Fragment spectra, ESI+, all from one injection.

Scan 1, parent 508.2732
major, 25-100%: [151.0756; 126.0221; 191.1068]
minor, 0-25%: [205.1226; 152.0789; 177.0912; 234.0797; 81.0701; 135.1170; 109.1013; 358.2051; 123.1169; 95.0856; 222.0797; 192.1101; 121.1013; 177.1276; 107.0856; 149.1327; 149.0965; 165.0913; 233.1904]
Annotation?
C27H42NO6S+; most likely C27H41NO6S as [M+H]+. No structure assigned. Likely class: Prenol lipids. It comes off at 274 s.
Structure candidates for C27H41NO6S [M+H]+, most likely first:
- CC(=CCCC1(C)CCc2cc(O)c(C)c(C)c2O1)CCC=C(C)CCC(=O)NCCS(=O)(=O)O (in silico), p=21%
- other, p=79%

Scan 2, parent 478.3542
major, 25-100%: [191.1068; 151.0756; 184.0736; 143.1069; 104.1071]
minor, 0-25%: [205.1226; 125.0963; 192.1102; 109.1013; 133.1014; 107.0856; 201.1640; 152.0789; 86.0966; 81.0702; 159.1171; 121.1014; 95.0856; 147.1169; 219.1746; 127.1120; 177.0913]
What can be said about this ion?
The ion is C28H48NO5+. It comes off at 274 s.

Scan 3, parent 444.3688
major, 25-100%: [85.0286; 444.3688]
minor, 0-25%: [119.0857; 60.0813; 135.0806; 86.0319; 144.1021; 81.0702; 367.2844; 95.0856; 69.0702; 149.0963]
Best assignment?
Level 3: CAR 18:0;O | C25H49NO5 | [M+H]+. It comes off at 278 s.

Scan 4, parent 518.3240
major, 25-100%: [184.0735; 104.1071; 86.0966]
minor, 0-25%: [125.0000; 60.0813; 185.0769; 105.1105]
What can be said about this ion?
Fragments are those of a lysophosphatidylcholine. Mass fits LPC 18:3, C26H48NO7P, as [M+H]+. It comes off at 278 s.

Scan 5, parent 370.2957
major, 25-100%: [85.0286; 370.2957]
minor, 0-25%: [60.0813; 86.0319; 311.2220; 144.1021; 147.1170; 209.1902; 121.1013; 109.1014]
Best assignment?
[M+H]+ of CAR 14:1, C21H39NO4 (rule-based lipid annotation). Double-bond position and branching are not determined. It comes off at 273 s.

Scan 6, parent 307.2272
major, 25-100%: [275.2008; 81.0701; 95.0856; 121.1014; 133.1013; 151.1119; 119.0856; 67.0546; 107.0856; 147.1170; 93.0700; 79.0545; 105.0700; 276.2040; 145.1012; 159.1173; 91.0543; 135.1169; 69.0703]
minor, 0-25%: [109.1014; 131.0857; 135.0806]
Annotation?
The ion is C19H31O3+. It comes off at 275 s.
Structure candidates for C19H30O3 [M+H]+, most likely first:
- CCC=CCC1C(=O)C=CC1CCCCCCCC(=O)OC, p=10%
- other, p=90%

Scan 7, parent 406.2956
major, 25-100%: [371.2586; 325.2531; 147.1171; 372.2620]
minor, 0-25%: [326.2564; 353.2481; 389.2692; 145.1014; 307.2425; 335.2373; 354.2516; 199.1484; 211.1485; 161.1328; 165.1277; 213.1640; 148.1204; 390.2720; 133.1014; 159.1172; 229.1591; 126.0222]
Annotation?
C24H40NO4+; most likely C24H36O4 as [M+NH4]+. No structure assigned. Likely class: Steroids and steroid derivatives. It comes off at 276 s.
Structure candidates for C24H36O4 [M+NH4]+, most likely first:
- 3,12-Diketocholanic acid, CC(CCC(=O)O)C1CCC2C3CCC4CC(=O)CCC4(C)C3CC(=O)C12C, p=45%
- 3,7-Diketocholanic acid, CC(CCC(=O)O)C1CCC2C3C(=O)CC4CC(=O)CCC4(C)C3CCC12C, p=7%
- other, p=48%

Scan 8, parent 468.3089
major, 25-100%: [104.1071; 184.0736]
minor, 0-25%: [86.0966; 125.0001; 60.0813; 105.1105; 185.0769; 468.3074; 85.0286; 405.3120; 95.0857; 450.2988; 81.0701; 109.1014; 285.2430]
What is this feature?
Level 3: LPC 14:0 | C22H46NO7P | [M+H]+. It comes off at 277 s.

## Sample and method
Source: Mus musculus
Mass spectrometer: Q Exactive
Run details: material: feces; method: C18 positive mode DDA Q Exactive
Data set: Maternal Infant Mouse Antibiotics
Tags: antibiotics, milk
Accession: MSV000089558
